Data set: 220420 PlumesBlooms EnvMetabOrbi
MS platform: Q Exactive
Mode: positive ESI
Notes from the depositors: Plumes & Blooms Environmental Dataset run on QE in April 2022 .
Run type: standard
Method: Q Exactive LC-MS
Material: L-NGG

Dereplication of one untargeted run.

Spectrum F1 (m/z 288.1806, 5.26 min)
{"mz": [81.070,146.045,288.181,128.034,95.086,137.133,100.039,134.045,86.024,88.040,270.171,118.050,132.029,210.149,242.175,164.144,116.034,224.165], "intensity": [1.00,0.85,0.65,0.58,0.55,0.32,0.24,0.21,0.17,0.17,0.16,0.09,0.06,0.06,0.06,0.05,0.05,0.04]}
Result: Likely formula C14H25NO5 ([M+H]+, ion C14H26NO5+). Estimated probability 0.99.
Assigned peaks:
- 81.070 = C6H9+
- 86.024 = C3H4NO2+
- 88.040 = C3H6NO2+
- 95.086 = C7H11+ (loss of C7H15NO5)
- 100.039 = C4H6NO2+ (loss of C10H20O3)
- 116.034 = C4H6NO3+ (loss of C10H20O2)
- 118.050 = C4H8NO3+ (loss of C10H18O2)
- 128.034 = C5H6NO3+ (loss of C9H20O2)
- 132.029 = C4H6NO4+ (loss of C10H20O)
- 134.045 = C4H8NO4+ (loss of C10H18O)
- 137.133 = C10H17+ (loss of C4H9NO5)
- 146.045 = C5H8NO4+ (loss of C9H18O)
- 164.144 = C11H18N+ (loss of C3H8O5)
- 210.149 = C12H20NO2+ (loss of C2H6O3)
- 224.165 = C13H22NO2+ (loss of CH2O2 + H2O)
- 242.175 = C13H24NO3+ (loss of CH2O2)
- 270.171 = C14H24NO4+ (loss of H2O)
- 288.181 = C14H26NO5+ (precursor)

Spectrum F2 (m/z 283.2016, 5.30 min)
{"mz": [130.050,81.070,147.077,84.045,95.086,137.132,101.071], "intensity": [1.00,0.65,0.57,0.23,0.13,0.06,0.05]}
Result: [M+H]+ of C15H26N2O3; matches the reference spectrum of CC(C)=CCCC(C)=CCNC(CCC(N)=O)C(=O)O.
Assigned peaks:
- 81.070 = C6H9+
- 84.045 = C4H6NO+ (loss of C11H21NO2)
- 95.086 = C7H11+ (loss of C8H16N2O3)
- 101.071 = C4H9N2O+ (loss of C11H18O2)
- 137.132 = C10H17+ (loss of C5H10N2O3)
- 147.077 = C5H11N2O3+ (loss of C10H16)

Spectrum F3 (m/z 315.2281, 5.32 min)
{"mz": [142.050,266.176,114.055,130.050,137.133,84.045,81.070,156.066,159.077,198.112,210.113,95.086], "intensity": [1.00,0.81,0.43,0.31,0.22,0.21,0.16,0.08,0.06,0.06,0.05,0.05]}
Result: Ion formula C16H31N2O4+; adduct and structure open. Likely class: Carboxylic acids and derivatives. Estimated probability 0.96.
Assigned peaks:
- 81.070 = C6H9+
- 84.045 = C4H6NO+
- 95.086 = C7H11+
- 114.055 = C5H8NO2+
- 137.133 = C10H17+ (loss of C6H14N2O4)
- 156.066 = C7H10NO3+ (loss of C9H21NO)
- 159.077 = C6H11N2O3+ (loss of C10H20O)
- 198.112 = C10H16NO3+ (loss of C6H15NO)
- 266.176 = C15H24NO3+ (loss of CH7NO)

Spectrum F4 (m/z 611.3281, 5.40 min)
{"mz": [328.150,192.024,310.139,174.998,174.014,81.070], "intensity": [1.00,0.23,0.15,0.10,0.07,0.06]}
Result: Unassigned.

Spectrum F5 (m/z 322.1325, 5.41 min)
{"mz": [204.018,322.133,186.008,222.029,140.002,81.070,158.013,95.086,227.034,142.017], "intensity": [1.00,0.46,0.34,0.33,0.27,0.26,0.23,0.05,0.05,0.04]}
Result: Not annotated.

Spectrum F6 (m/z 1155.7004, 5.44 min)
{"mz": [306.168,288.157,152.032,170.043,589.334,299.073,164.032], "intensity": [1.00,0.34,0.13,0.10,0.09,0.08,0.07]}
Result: Unknown.

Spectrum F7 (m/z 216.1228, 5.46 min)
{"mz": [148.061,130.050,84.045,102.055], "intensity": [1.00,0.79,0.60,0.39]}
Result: Likely formula C10H17NO4 ([M+H]+, ion C10H18NO4+). Estimated probability 1.00.
Assigned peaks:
- 84.045 = C4H6NO+ (loss of C6H12O3)
- 102.055 = C4H8NO2+ (loss of C6H10O2)
- 148.061 = C5H10NO4+ (loss of C5H8)
Possible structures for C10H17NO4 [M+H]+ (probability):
- 2-(3-methylbut-2-enylamino)pentanedioic acid, CC(C)=CCNC(CCC(=O)O)C(=O)O: 0.13
- not listed: 0.87

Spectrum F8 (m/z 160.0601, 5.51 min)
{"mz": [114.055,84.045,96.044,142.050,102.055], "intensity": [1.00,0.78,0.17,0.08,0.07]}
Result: Ion formula C6H10NO4+; adduct and structure open. Estimated probability 0.99.
Assigned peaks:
- 84.045 = C4H6NO+ (loss of C2H4O3)
- 96.044 = C5H6NO+ (loss of CH2O2 + H2O)
- 102.055 = C4H8NO2+ (loss of C2H2O2)
- 114.055 = C5H8NO2+ (loss of CH2O2)

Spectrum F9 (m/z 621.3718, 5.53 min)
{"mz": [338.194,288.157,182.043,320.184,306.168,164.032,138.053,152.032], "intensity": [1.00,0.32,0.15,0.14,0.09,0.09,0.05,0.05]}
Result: Unassigned.

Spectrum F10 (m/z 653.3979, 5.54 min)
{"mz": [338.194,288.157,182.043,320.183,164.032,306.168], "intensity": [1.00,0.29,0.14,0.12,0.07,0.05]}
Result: Unknown.

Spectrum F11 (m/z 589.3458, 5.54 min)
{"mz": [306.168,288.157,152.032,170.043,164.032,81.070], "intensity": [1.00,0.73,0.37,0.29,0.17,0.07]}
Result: Ion formula C30H50N2NaO8+; adduct and structure open. Estimated probability 0.98.
Assigned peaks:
- 81.070 = C6H9+
- 152.032 = C5H7NNaO3+
- 164.032 = C6H7NNaO3+
- 170.043 = C5H9NNaO4+
- 288.157 = C15H23NNaO3+
- 306.168 = C15H25NNaO4+

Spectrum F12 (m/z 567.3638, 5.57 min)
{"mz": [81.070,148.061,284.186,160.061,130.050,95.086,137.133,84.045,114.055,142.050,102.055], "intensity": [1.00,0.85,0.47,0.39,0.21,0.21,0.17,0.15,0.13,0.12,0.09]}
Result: Ion formula C30H51N2O8+; adduct and structure open. Estimated probability 1.00.
Assigned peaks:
- 81.070 = C6H9+
- 84.045 = C4H6NO+
- 95.086 = C7H11+
- 102.055 = C4H8NO2+
- 114.055 = C5H8NO2+
- 137.133 = C10H17+
- 148.061 = C5H10NO4+
- 160.061 = C6H10NO4+
- 284.186 = C15H26NO4+
Possible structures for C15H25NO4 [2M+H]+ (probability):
- N-geranyl-L-glutamic acid, CC(C)=CCCC(C)=CCNC(CCC(=O)O)C(=O)O: 0.30
- not listed: 0.70

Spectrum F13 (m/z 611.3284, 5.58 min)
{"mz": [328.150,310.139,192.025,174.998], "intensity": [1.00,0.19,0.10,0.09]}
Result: No confident match or formula.

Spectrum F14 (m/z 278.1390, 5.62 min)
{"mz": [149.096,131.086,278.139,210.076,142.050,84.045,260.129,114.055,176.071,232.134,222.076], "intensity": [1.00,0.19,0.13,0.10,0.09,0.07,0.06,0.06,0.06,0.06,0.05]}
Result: Ion formula C15H20NO4+; adduct and structure open. Estimated probability 1.00.
Assigned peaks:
- 84.045 = C4H6NO+ (loss of C11H14O3)
- 114.055 = C5H8NO2+ (loss of C10H12O2)
- 131.086 = C10H11+ (loss of C5H9NO4)
- 149.096 = C10H13O+ (loss of C5H7NO3)
- 176.071 = C10H10NO2+ (loss of C5H10O2)
- 210.076 = C10H12NO4+ (loss of C5H8)
- 222.076 = C11H12NO4+ (loss of C4H8)
- 232.134 = C14H18NO2+ (loss of CH2O2)
- 260.129 = C15H18NO3+ (loss of H2O)
- 278.139 = C15H20NO4+ (precursor)

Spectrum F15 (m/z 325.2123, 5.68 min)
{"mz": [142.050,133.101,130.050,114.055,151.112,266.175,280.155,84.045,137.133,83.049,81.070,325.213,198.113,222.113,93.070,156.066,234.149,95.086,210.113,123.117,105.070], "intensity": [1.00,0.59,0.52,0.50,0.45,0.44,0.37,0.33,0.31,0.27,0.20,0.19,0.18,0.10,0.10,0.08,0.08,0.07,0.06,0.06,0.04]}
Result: Ion formula C17H29N2O4+; adduct and structure open. Another ion of the same compound would help confirm this. Estimated probability 0.97.
Assigned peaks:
- 81.070 = C6H9+
- 83.049 = C5H7O+
- 84.045 = C4H6NO+
- 93.070 = C7H9+
- 95.086 = C7H11+
- 105.070 = C8H9+
- 114.055 = C5H8NO2+
- 123.117 = C9H15+
- 133.101 = C10H13+ (loss of C7H16N2O4)
- 137.133 = C10H17+ (loss of C7H12N2O4)
- 151.112 = C10H15O+ (loss of C7H14N2O3)
- 156.066 = C7H10NO3+ (loss of C10H19NO)
- 198.113 = C10H16NO3+ (loss of C7H13NO)
- 210.113 = C11H16NO3+ (loss of C6H13NO)
- 222.113 = C12H16NO3+ (loss of C5H13NO)
- 234.149 = C14H20NO2+ (loss of C3H9NO2)
- 266.175 = C15H24NO3+ (loss of C2H5NO)
- 280.155 = C15H22NO4+ (loss of C2H7N)
- 325.213 = C17H29N2O4+ (precursor)

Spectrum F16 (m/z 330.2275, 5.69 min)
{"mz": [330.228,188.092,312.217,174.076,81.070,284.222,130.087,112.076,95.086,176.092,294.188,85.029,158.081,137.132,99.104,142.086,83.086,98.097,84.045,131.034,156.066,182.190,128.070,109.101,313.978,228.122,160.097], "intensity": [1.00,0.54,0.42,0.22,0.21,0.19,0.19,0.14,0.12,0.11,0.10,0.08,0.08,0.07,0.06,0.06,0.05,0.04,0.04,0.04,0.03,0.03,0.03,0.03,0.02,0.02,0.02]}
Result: Ion formula C17H32NO5+; adduct and structure open. Estimated probability 0.99.
Assigned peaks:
- 81.070 = C6H9+
- 83.086 = C6H11+
- 84.045 = C4H6NO+
- 85.029 = C4H5O2+
- 95.086 = C7H11+
- 98.097 = C6H12N+
- 109.101 = C8H13+
- 112.076 = C6H10NO+
- 128.070 = C6H10NO2+
- 130.087 = C6H12NO2+
- 131.034 = C5H7O4+ (loss of C12H25NO)
- 137.132 = C10H17+ (loss of C7H15NO5)
- 142.086 = C7H12NO2+ (loss of C10H20O3)
- 156.066 = C7H10NO3+ (loss of C10H22O2)
- 158.081 = C7H12NO3+ (loss of C10H20O2)
- 160.097 = C7H14NO3+ (loss of C10H18O2)
- 174.076 = C7H12NO4+ (loss of C10H20O)
- 176.092 = C7H14NO4+ (loss of C10H18O)
- 182.190 = C12H24N+ (loss of C5H8O5)
- 188.092 = C8H14NO4+ (loss of C9H18O)
- 284.222 = C16H30NO3+ (loss of CH2O2)
- 312.217 = C17H30NO4+ (loss of H2O)
- 330.228 = C17H32NO5+ (precursor)

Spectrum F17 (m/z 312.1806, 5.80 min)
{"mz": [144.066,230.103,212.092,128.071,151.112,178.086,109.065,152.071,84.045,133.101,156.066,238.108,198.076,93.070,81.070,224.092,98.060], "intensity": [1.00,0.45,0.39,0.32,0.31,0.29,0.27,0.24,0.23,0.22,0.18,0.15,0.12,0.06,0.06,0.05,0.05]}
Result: Ion formula C16H26NO5+; adduct and structure open. Estimated probability 1.00.
Assigned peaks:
- 81.070 = C6H9+
- 84.045 = C4H6NO+
- 93.070 = C7H9+
- 98.060 = C5H8NO+
- 109.065 = C7H9O+
- 128.071 = C6H10NO2+ (loss of C10H16O3)
- 133.101 = C10H13+ (loss of C6H13NO5)
- 144.066 = C6H10NO3+ (loss of C10H16O2)
- 151.112 = C10H15O+ (loss of C6H11NO4)
- 152.071 = C8H10NO2+ (loss of C8H16O3)
- 156.066 = C7H10NO3+ (loss of C9H16O2)
- 178.086 = C10H12NO2+ (loss of C6H14O3)
- 198.076 = C9H12NO4+ (loss of C7H14O)
- 212.092 = C10H14NO4+ (loss of C6H12O)
- 224.092 = C11H14NO4+ (loss of C5H12O)
- 230.103 = C10H16NO5+ (loss of C6H10)
- 238.108 = C12H16NO4+ (loss of C4H10O)

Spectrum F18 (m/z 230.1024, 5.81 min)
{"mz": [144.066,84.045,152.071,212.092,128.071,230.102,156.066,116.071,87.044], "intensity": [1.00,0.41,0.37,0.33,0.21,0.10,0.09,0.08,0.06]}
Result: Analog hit: 3-hydroxypentanoyl proline | CCC(O)CC(=O)N1CCCC1C(=O)O | [M+H]+ | delta +13.9793 | +O -H2. Formula C10H15NO5, [M+H]+. Likely change: CH2 oxidized to a carbonyl. The link is tentative. May be an in-source fragment of F17.
Assigned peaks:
- 84.045 = C4H6NO+ (loss of C6H10O4)
- 87.044 = C4H7O2+ (loss of C6H9NO3)
- 128.071 = C6H10NO2+ (loss of C4H6O3)
- 144.066 = C6H10NO3+ (loss of C4H6O2)
- 152.071 = C8H10NO2+ (loss of C2H6O3)
- 212.092 = C10H14NO4+ (loss of H2O)
- 230.102 = C10H16NO5+ (precursor)

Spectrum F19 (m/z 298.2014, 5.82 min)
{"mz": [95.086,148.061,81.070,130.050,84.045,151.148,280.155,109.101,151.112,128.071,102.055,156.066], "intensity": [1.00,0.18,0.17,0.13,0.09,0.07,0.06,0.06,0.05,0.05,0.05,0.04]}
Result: Level 3: related to the [M+H]+ ion of N-geranyl-L-glutamic acid, CC(C)=CCCC(C)=CCNC(CCC(=O)O)C(=O)O, with +CH2 (+14.0157 Da). So [M+H]+ of C16H27NO4. Probably one more CH2 (methylated form or homolog); the site is not known. Treat the relationship as a lead only.
Assigned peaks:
- 81.070 = C6H9+
- 84.045 = C4H6NO+
- 95.086 = C7H11+
- 102.055 = C4H8NO2+ (loss of C12H20O2)
- 109.101 = C8H13+ (loss of C8H15NO4)
- 128.071 = C6H10NO2+ (loss of C10H18O2)
- 148.061 = C5H10NO4+ (loss of C11H18)
- 151.148 = C11H19+ (loss of C5H9NO4)
- 156.066 = C7H10NO3+ (loss of C9H18O)

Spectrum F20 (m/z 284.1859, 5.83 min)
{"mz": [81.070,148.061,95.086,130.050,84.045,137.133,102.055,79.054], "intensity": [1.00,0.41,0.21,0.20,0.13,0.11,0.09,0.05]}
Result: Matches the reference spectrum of N-geranyl-L-glutamic acid. Formula C15H26NO4, ion [M]+, structure CC(C)=CCCC(C)=CC[NH2+]C(CCC(=O)O)C(=O)O.
Assigned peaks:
- 79.054 = C6H7+
- 81.070 = C6H9+
- 84.045 = C4H6NO+
- 95.086 = C7H11+ (loss of C8H15NO4)
- 102.055 = C4H8NO2+ (loss of C11H18O2)
- 137.133 = C10H17+ (loss of C5H9NO4)
- 148.061 = C5H10NO4+ (loss of C10H16)
